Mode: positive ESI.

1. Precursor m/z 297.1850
95.0862,10.4 (C7H11+)
107.0859,10.2 (C8H11+)
145.1012,82.2 (C11H13+)
179.1547,17.8
195.1171,30.3 (C15H15+)
209.1326,16.5 (C16H17+ (loss of C4H8O2))
236.1559,30.3 (C18H20+•)
251.1798,36.2 (C19H23+ (loss of CH2O2))
282.1616,28.6 (C19H22O2+•)
297.1848,100.0 (C20H25O2+ (precursor))
Call: The ion is C20H25O2+. Likely class: Prenol lipids. tR 437 s.

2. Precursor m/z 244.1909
81.0705,20.9 (C6H9+)
83.0861,22.3 (C6H11+)
95.0860,17.6 (C7H11+)
97.1016,15.1 (C7H13+)
107.0859,14.1 (C8H11+)
121.1014,10.9 (C9H13+)
163.1482,27.0 (C12H19+ (loss of CH7NO3))
180.1747,44.0 (C12H22N+ (loss of CH2O2 + H2O))
181.1587,11.5 (C12H21O+ (loss of CH5NO2))
226.1802,100.0 (C13H24NO2+ (loss of H2O))
Call: C13H26NO3+; most likely C13H25NO3 as [M+H]+. No structure assigned. Likely class: Fatty Acyls. tR 404 s.
Candidates for C13H25NO3 [M+H]+, with the chance of each: 13-amino-13-oxotridecanoic acid, NC(=O)CCCCCCCCCCCC(=O)O (in silico), p=0.21; none of these, p=0.79

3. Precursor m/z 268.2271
55.0549,30.2 (C4H7+)
74.0971,49.3 (C4H12N+)
81.0705,45.4 (C6H9+)
93.0703,44.8 (C7H9+)
95.0860,52.1 (C7H11+)
121.1012,77.1 (C9H13+)
128.1069,32.3 (C7H14NO+)
135.1174,27.3 (C10H15+)
177.1640,57.0 (C13H21+ (loss of C3H9NO2))
268.2277,100.0 (C16H30NO2+ (precursor))
Call: The ion is C16H30NO2+. tR 423 s.

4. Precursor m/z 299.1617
55.0549,42.9 (C4H7+)
57.0706,100.0 (C4H9+)
67.0549,48.2 (C5H7+)
83.0861,27.1 (C6H11+)
85.0652,18.1 (C5H9O+)
98.9847,18.4 (H4O4P+)
101.0964,42.6 (C6H13O+)
113.0598,7.0 (C6H9O2+)
143.0105,10.6 (C2H8O5P+)
199.0734,24.6 (C6H16O5P+)
Call: C12H27O6P, seen as [M+H]+; assigned to Bis(2-butoxyethyl) hydrogen phosphate, CCCCOCCOP(=O)(O)OCCOCCCC. Likely class: Organic phosphoric acids and derivatives. tR 401 s.
Candidates for C12H27O6P [M+H]+, with the chance of each: Bis(2-butoxyethyl) hydrogen phosphate, CCCCOCCOP(=O)(O)OCCOCCCC, p=0.94; none of these, p=0.06

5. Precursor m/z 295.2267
67.0548,86.5 (C5H7+)
69.0704,53.8 (C5H9+)
81.0704,100.0 (C6H9+)
93.0703,68.8 (C7H9+)
95.0859,81.6 (C7H11+)
107.0857,58.0 (C8H11+)
109.1016,80.4 (C8H13+)
121.1012,48.7 (C9H13+)
123.0806,47.6 (C8H11O+)
277.2165,69.9 (C18H29O2+ (loss of H2O))
Call: The ion is C18H31O3+. tR 413 s.

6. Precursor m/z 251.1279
67.0549,4.3 (C5H7+)
69.0341,16.6 (C4H5O+)
81.0704,7.4 (C6H9+)
95.0860,9.0 (C7H11+)
109.1015,5.2 (C8H13+)
121.0286,12.8 (C7H5O2+)
149.0597,100.0 (C9H9O2+)
205.1223,85.4 (C13H17O2+ (loss of CH2O2))
233.1172,49.9 (C14H17O3+ (loss of H2O))
251.1251,5.4
Call: C14H19O4+; most likely C14H18O4 as [M+H]+. No structure assigned. Likely class: Organooxygen compounds. tR 441 s.
Candidates for C14H18O4 [M+H]+, with the chance of each: 5-(4-ethoxyphenyl)-3-methyl-5-oxopentanoic acid, CCOc1ccc(C(=O)CC(C)CC(=O)O)cc1, p=0.22; 6-(4-ethoxyphenyl)-6-oxohexanoic acid, CCOc1ccc(C(=O)CCCCC(=O)O)cc1, p=0.17; none of these, p=0.61

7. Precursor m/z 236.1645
69.0702,6.7 (C5H9+)
81.0703,6.9 (C6H9+)
95.0857,7.7 (C7H11+)
96.0445,11.4 (C5H6NO+)
110.0604,32.8 (C6H8NO+)
112.0755,12.2 (C6H10NO+)
124.0759,13.9 (C7H10NO+)
180.1740,10.8
208.1695,59.7 (C13H22NO+ (loss of CO))
236.1642,100.0 (C14H22NO2+ (precursor))
Call: The ion is C14H22NO2+. tR 411 s.
Candidates for C14H23NO3 [M+H-H2O]+, with the chance of each: Myxofacycline B, CCCCCCCc1cc(CCCC(=O)O)no1, p=0.17; 4-[[(E)-dec-1-enyl]amino]-4-oxobut-2-enoic acid, CCCCCCCCC=CNC(=O)C=CC(=O)O, p=0.04; none of these, p=0.79

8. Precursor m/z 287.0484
92.0499,8.1 (C6H6N+)
93.0578,13.3 (C6H7N+•)
108.0447,56.1 (C6H6NO+)
136.0394,100.0 (C7H6NO2+)
137.0471,52.2 (C7H7NO2+•)
151.0087,19.0 (C7H5NOS+•)
241.0429,9.4 (C13H9N2OS+ (loss of CH2O2))
243.0587,16.2 (C13H11N2OS+ (loss of CO2))
269.0378,25.9
287.0484,62.6 (C14H11N2O3S+ (precursor))
Call: C14H11N2O3S+; most likely C14H10N2O3S as [M+H]+. No structure assigned. tR 406 s.
Candidates for C14H10N2O3S [M+H]+, with the chance of each: O=C(O)c1ccc(Nn2c(=O)sc3ccccc32)cc1 (in silico), p=0.05; O=C(O)c1ccc(NSc2nc3ccccc3o2)cc1 (in silico), p=0.05; none of these, p=0.90

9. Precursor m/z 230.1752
55.0186,5.0 (C3H3O+)
57.0706,11.8 (C4H9+)
69.0705,4.5 (C5H9+)
71.0862,12.9 (C5H11+)
72.0450,100.0 (C3H6NO+)
100.0397,16.4 (C4H6NO2+)
170.1540,41.3 (C10H20NO+ (loss of C2H4O2))
202.1800,4.2 (C11H24NO2+ (loss of CO))
212.1646,26.0 (C12H22NO2+ (loss of H2O))
230.1750,5.4 (C12H24NO3+ (precursor))
Call: C12H24NO3+; most likely C12H23NO3 as [M+H]+. No structure assigned. tR 440 s.

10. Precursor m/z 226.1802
69.0705,30.3 (C5H9+)
81.0704,58.1 (C6H9+)
83.0861,66.0 (C6H11+)
95.0860,49.2 (C7H11+)
97.1016,40.9 (C7H13+)
107.0858,36.5 (C8H11+)
121.1014,32.7 (C9H13+)
163.1481,52.1 (C12H19+ (loss of CH5NO2))
180.1746,100.0 (C12H22N+ (loss of CH2O2))
226.1801,85.3 (C13H24NO2+ (precursor))
Call: The ion is C13H24NO2+. tR 404 s.

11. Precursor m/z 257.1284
93.0578,2.3
95.0857,3.2
106.0655,20.1 (C7H8N+)
108.0812,22.1 (C7H10N+)
122.0603,10.9 (C7H8NO+)
134.0602,100.0 (C8H8NO+)
150.0550,40.4 (C8H8NO2+)
257.1290,7.6 (C15H17N2O2+ (precursor))
Call: The ion is C15H17N2O2+. Likely class: Benzene and substituted derivatives. tR 408 s.

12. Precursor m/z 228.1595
57.0705,69.1 (C4H9+)
60.0450,41.0 (C2H6NO+)
86.0969,57.7 (C5H12N+)
141.0905,26.3 (C8H13O2+ (loss of C4H9NO))
154.0863,54.4 (C8H12NO2+ (loss of C4H10O))
156.9647,50.2
172.0963,35.6
210.9753,31.1
217.1890,35.4
228.1589,100.0 (C12H22NO3+ (precursor))
Call: The ion is C12H22NO3+. tR 400 s.

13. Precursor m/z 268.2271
57.0342,45.6 (C3H5O+)
67.0548,13.6 (C5H7+)
72.0450,58.5 (C3H6NO+)
74.0971,30.6 (C4H12N+)
81.0703,12.7 (C6H9+)
95.0862,18.8 (C7H11+)
109.1015,14.5 (C8H13+)
121.1010,14.4 (C9H13+)
133.1011,25.3 (C10H13+)
268.2270,100.0 (C16H30NO2+ (precursor))
Call: The ion is C16H30NO2+. tR 387 s.

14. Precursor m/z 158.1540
55.9351,5.3
57.0706,11.9 (C4H9+)
71.0861,3.3 (C5H11+ (loss of C4H9NO))
74.0606,5.8 (C3H8NO+ (loss of C6H12))
88.0762,20.8 (C4H10NO+ (loss of C5H10))
102.0917,28.4 (C5H12NO+ (loss of C4H8))
125.0027,4.5
128.9509,3.3
146.9614,3.6
158.1539,100.0 (C9H20NO+ (precursor))
Call: C9H20NO+; most likely C9H19NO as [M+H]+. No structure assigned. tR 434 s.

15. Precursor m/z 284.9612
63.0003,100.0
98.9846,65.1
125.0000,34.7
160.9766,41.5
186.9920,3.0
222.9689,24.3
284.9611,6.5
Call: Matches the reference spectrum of Tris(2-chloroethyl) phosphate. Formula C6H12Cl3O4P, ion [M+H]+, structure O=P(OCCCl)(OCCCl)OCCCl. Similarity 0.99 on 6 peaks. tR 401 s.

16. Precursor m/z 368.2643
59.0498,58.3 (C3H7O+)
71.0498,30.9 (C4H7O+)
87.0446,20.5 (C4H7O2+)
89.0602,7.4 (C4H9O2+)
103.0757,100.0 (C5H11O2+)
107.0706,8.8 (C4H11O3+)
113.0601,6.7 (C6H9O2+)
115.0756,23.4 (C6H11O2+)
119.0705,12.6 (C5H11O3+)
171.1017,12.0 (C9H15O3+)
Call: C17H38NO7+; most likely C17H34O7 as [M+NH4]+. No structure assigned. Likely class: Organooxygen compounds. tR 392 s.

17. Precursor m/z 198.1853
55.0549,34.6 (C4H7+)
57.0706,34.0 (C4H9+)
69.0705,48.7 (C5H9+)
81.0704,29.4 (C6H9+)
83.0861,100.0 (C6H11+)
97.1016,60.6 (C7H13+)
107.0859,27.0 (C8H11+ (loss of C4H13NO))
163.1482,71.3 (C12H19+ (loss of H2O + NH3))
181.1586,41.6 (C12H21O+ (loss of NH3))
198.1853,83.2 (C12H24NO+ (precursor))
Call: The ion is C12H24NO+. Likely class: Fatty Acyls. tR 405 s.

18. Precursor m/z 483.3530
57.0343,7.4 (C3H5O+)
59.0498,100.0 (C3H7O+)
74.0970,10.2
115.0757,2.5 (C6H11O2+)
117.0913,15.1 (C6H13O2+)
Call: [M+H]+, C24H50O9, CC(O)COC(C)COC(C)COC(C)COC(C)COC(C)COC(C)COC(C)CO, PPG (8) [level 2]. tR 420 s.

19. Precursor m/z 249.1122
55.0185,16.5 (C3H3O+)
129.0699,27.0 (C10H9+)
143.0856,78.6 (C11H11+)
157.1013,67.3 (C12H13+ (loss of C2H4O4))
167.0859,9.6 (C13H11+ (loss of CH6O4))
171.0806,15.8 (C12H11O+ (loss of C2H6O3))
185.0962,100.0 (C13H13O+ (loss of CH2O2 + H2O))
203.1063,19.3
213.0909,39.4 (C14H13O2+ (loss of 2 H2O))
231.1008,19.6
Call: C14H17O4+; most likely C14H16O4 as [M+H]+. No structure assigned. tR 391 s.

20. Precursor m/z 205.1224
121.0286,25.2 (C7H5O2+ (loss of C6H12))
149.0598,100.0 (C9H9O2+ (loss of C4H8))
171.0138,3.6
177.0911,3.4
205.1224,39.0 (C13H17O2+ (precursor))
Call: The ion is C13H17O2+. May be an in-source fragment. tR 443 s.

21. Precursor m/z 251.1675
57.0706,18.3 (C4H9+)
62.9905,6.2 (CH3OS+)
71.0862,15.8 (C5H11+)
77.0062,27.4 (C2H5OS+)
81.0704,6.3 (C6H9+)
93.0010,11.9 (C2H5O2S+)
95.0860,5.9 (C7H11+)
121.0322,5.3 (C4H9O2S+)
125.0601,5.2
139.0424,100.0 (C4H11O3S+)
Call: The ion is C12H27O3S+. tR 429 s.

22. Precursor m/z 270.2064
55.0549,4.2 (C4H7+)
83.0861,13.7 (C6H11+)
98.0967,3.7
100.1125,16.3 (C6H14N+)
107.0859,6.3 (C8H11+)
124.1123,19.3 (C8H14N+)
125.0962,5.2 (C8H13O+)
152.1070,13.1 (C9H14NO+)
170.1175,100.0 (C9H16NO2+)
252.1958,14.7 (C15H26NO2+ (loss of H2O))
Call: C15H28NO3+; most likely C15H27NO3 as [M+H]+. No structure assigned. tR 413 s.

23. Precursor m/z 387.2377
55.0549,51.7 (C4H7+)
67.0548,13.9 (C5H7+)
74.0970,40.3
79.0549,26.7 (C6H7+)
81.0705,19.3 (C6H9+)
83.0861,41.7 (C6H11+)
97.1016,100.0 (C7H13+)
107.0859,30.9 (C8H11+)
125.0963,80.1 (C8H13O+)
189.1122,45.6 (C9H17O4+)
Call: The ion is C20H35O7+. tR 421 s.

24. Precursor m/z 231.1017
55.0186,18.4 (C3H3O+)
91.0549,4.0 (C7H7+)
129.0701,48.3 (C10H9+)
142.0778,4.0
143.0856,100.0 (C11H11+ (loss of C3H4O3))
157.1013,77.7 (C12H13+ (loss of C2H2O3))
167.0857,14.9 (C13H11+ (loss of CH2O2 + H2O))
171.0804,11.2 (C12H11O+ (loss of C2H4O2))
185.0962,70.2 (C13H13O+ (loss of CH2O2))
213.0910,26.6 (C14H13O2+ (loss of H2O))
Call: The ion is C14H15O3+. Co-elutes with scan 19, which gives this ion as a fragment: possibly formed in the source. tR 389 s.

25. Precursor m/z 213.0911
55.0185,97.6 (C3H3O+)
88.0760,5.0
91.0544,5.5 (C7H7+)
129.0699,15.0 (C10H9+ (loss of C4H4O2))
143.0853,8.9 (C11H11+ (loss of C3H2O2))
157.1012,58.6 (C12H13+ (loss of C2O2))
167.0856,11.1 (C13H11+ (loss of CH2O2))
171.0804,34.0 (C12H11O+ (loss of C2H2O))
185.0960,100.0 (C13H13O+ (loss of CO))
213.0909,69.4 (C14H13O2+ (precursor))
Call: The ion is C14H13O2+. tR 390 s.

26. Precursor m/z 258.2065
69.0705,4.6 (C5H9+)
72.0450,28.2 (C3H6NO+)
83.0861,2.9
114.0915,4.1 (C6H12NO+)
128.1071,4.0
142.1227,3.5
149.1329,3.2
156.1385,2.2
212.2008,31.2 (C13H26NO+ (loss of CH2O2))
240.1958,100.0 (C14H26NO2+ (loss of H2O))
Call: C14H28NO3+; most likely C14H27NO3 as [M+H]+. No structure assigned. Likely class: Fatty Acyls. tR 438 s.
Candidates for C14H27NO3 [M+H]+, with the chance of each: 6-(octylamino)-6-oxohexanoic acid, CCCCCCCCNC(=O)CCCCC(=O)O, p=0.30; none of these, p=0.70

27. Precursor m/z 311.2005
74.0969,30.6
93.0705,25.7 (C7H9+)
95.0862,26.6 (C7H11+)
107.0858,24.6 (C8H11+)
145.1013,57.8 (C11H13+)
159.1171,68.3 (C12H15+)
209.1325,73.6 (C16H17+)
223.1480,46.9 (C17H19+ (loss of C4H8O2))
265.1953,87.0 (C20H25+ (loss of CH2O2))
311.2003,100.0 (C21H27O2+ (precursor))
Call: The ion is C21H27O2+. tR 420 s.

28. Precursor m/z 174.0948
57.0706,70.0 (C4H9+)
88.0221,100.0 (C3H6NS+ (loss of C5H10O))
90.0377,10.4 (C3H8NS+ (loss of C5H8O))
100.0760,6.1 (C5H10NO+ (loss of C3H6S))
118.0654,8.8
132.0809,27.0
145.0886,6.1
156.0855,6.4 (C8H14NS+ (loss of H2O))
159.1048,8.6
174.0951,51.0 (C8H16NOS+ (precursor))
Call: C8H16NOS+; most likely C8H15NOS as [M+H]+. No structure assigned. tR 430 s.

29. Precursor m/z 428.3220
57.0707,13.7 (C4H9+)
69.0704,6.1 (C5H9+)
74.0971,84.3
85.1018,44.7 (C6H13+)
87.0446,4.4 (C4H7O2+)
89.0602,100.0 (C4H9O2+)
129.1270,8.9 (C8H17O+)
133.0860,36.5 (C6H13O3+)
173.1533,6.4 (C10H21O2+)
177.1126,8.5 (C8H17O4+)
Call: The ion is C20H46NO8+. Likely class: Organooxygen compounds. tR 439 s.

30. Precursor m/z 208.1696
79.0549,37.8 (C6H7+)
81.0704,60.0 (C6H9+)
93.0703,49.0 (C7H9+)
95.0860,41.5 (C7H11+)
96.0813,40.3 (C6H10N+)
107.0859,39.7 (C8H11+)
110.0967,39.6 (C7H12N+ (loss of C6H10O))
124.1122,51.8 (C8H14N+ (loss of C5H8O))
180.1746,100.0 (C12H22N+ (loss of CO))
208.1695,48.6 (C13H22NO+ (precursor))
Call: The ion is C13H22NO+. tR 407 s.

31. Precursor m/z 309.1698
57.0342,6.3 (C3H5O+)
57.0707,7.0 (C4H9+)
71.0498,72.1 (C4H7O+)
107.0497,12.4 (C7H7O+)
133.0649,6.9 (C9H9O+)
135.0805,20.4 (C9H11O+)
145.0865,17.5 (C7H13O3+)
147.0807,22.6 (C10H11O+)
175.1119,100.0 (C12H15O+)
303.3333,6.5
Call: The ion is C17H25O5+. tR 431 s.

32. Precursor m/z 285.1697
55.0550,38.5 (C4H7+)
69.0705,37.6 (C5H9+)
81.0705,29.6 (C6H9+)
83.0497,37.6 (C5H7O+)
93.0703,22.3 (C7H9+)
101.0602,94.9 (C5H9O2+)
111.0444,100.0 (C6H7O2+)
121.1015,29.0 (C9H13+)
129.0547,38.2 (C6H9O3+)
139.1119,35.8 (C9H15O+)
Call: The ion is C15H25O5+. tR 434 s.

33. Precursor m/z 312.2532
67.0548,30.1 (C5H7+)
74.0971,100.0 (C4H12N+)
81.0705,34.6 (C6H9+)
95.0859,59.4 (C7H11+)
109.1016,31.8 (C8H13+)
111.0444,32.2 (C6H7O2+)
189.1637,32.5
249.1842,36.6
294.2432,65.3 (C18H32NO2+ (loss of H2O))
312.2545,23.9 (C18H34NO3+ (precursor))
Call: The ion is C18H34NO3+. tR 422 s.

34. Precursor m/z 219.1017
121.0287,24.9 (C7H5O2+ (loss of C6H10O))
149.0598,100.0 (C9H9O2+ (loss of C4H6O))
172.9928,3.4
196.0079,2.8
203.1436,6.2
219.0998,28.7 (C13H15O3+ (precursor))
Call: The ion is C13H15O3+. tR 417 s.

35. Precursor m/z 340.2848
72.0450,18.8 (C3H6NO+)
74.0970,51.8 (C4H12N+)
81.0707,20.5 (C6H9+)
95.0858,11.4 (C7H11+)
107.0856,12.0 (C8H11+)
121.1010,12.9 (C9H13+)
226.1799,21.6
277.2162,15.7
322.2743,100.0 (C20H36NO2+ (loss of H2O))
340.2850,27.0 (C20H38NO3+ (precursor))
Call: The ion is C20H38NO3+. tR 409 s.
Candidates for C20H37NO3 [M+H]+, with the chance of each: 12-hydroxy-1-(oxazetidin-2-yl)octadec-9-en-1-one, CCCCCCC(O)CC=CCCCCCCCC(=O)N1CCO1, p=0.06; none of these, p=0.94

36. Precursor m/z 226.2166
69.0707,15.9 (C5H9+)
72.0451,100.0 (C3H6NO+)
81.0705,13.3 (C6H9+)
83.0861,21.0 (C6H11+)
97.1019,13.3 (C7H13+)
114.0915,16.8 (C6H12NO+)
142.1230,11.4 (C8H16NO+ (loss of C6H12))
180.1750,15.8 (C12H22N+ (loss of C2H6O))
198.1854,12.7 (C12H24NO+ (loss of C2H4))
226.2168,76.1 (C14H28NO+ (precursor))
Call: C14H28NO+; most likely C14H27NO as [M+H]+. No structure assigned. tR 436 s.

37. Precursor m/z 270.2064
69.0705,4.6 (C5H9+)
84.0814,44.7 (C5H10N+)
86.0970,83.7 (C5H12N+)
112.0763,12.3 (C6H10NO+)
121.1009,3.8
214.0549,3.0
220.0771,5.4
224.2007,18.0 (C14H26NO+ (loss of CH2O2))
252.1961,100.0 (C15H26NO2+ (loss of H2O))
270.2058,8.6 (C15H28NO3+ (precursor))
Call: C15H28NO3+; most likely C15H27NO3 as [M+H]+. No structure assigned. Likely class: Fatty Acyls. tR 438 s.
Candidates for C15H27NO3 [M+H]+, with the chance of each: 10-oxo-10-piperidin-1-yldecanoic acid, O=C(O)CCCCCCCCC(=O)N1CCCCC1 (in silico), p=0.21; none of these, p=0.79

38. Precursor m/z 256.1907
69.0706,4.2 (C5H9+)
84.0813,23.0 (C5H10N+)
86.0969,82.8 (C5H12N+)
107.0859,4.9 (C8H11+)
112.0760,14.2 (C6H10NO+)
125.0964,5.7 (C8H13O+)
153.0907,5.7 (C9H13O2+)
210.1853,20.9 (C13H24NO+ (loss of CH2O2))
238.1801,100.0 (C14H24NO2+ (loss of H2O))
256.1901,8.1 (C14H26NO3+ (precursor))
Call: C14H26NO3+; most likely C14H25NO3 as [M+H]+. No structure assigned. tR 389 s.
Candidates for C14H25NO3 [M+H]+, with the chance of each: O=C(O)CCCCCCCC(=O)N1CCCCC1 (in silico), p=0.20; none of these, p=0.80

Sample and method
Acquired on: Q Exactive HF
Preparation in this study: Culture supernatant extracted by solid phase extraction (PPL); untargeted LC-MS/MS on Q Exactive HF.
Run type: medium control
Extract: solid phase extraction (PPL)
Title: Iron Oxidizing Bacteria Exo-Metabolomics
Tags: Non-targeted Metabolomics, Iron Oxidizing Bacteria, Exo-Metabolome
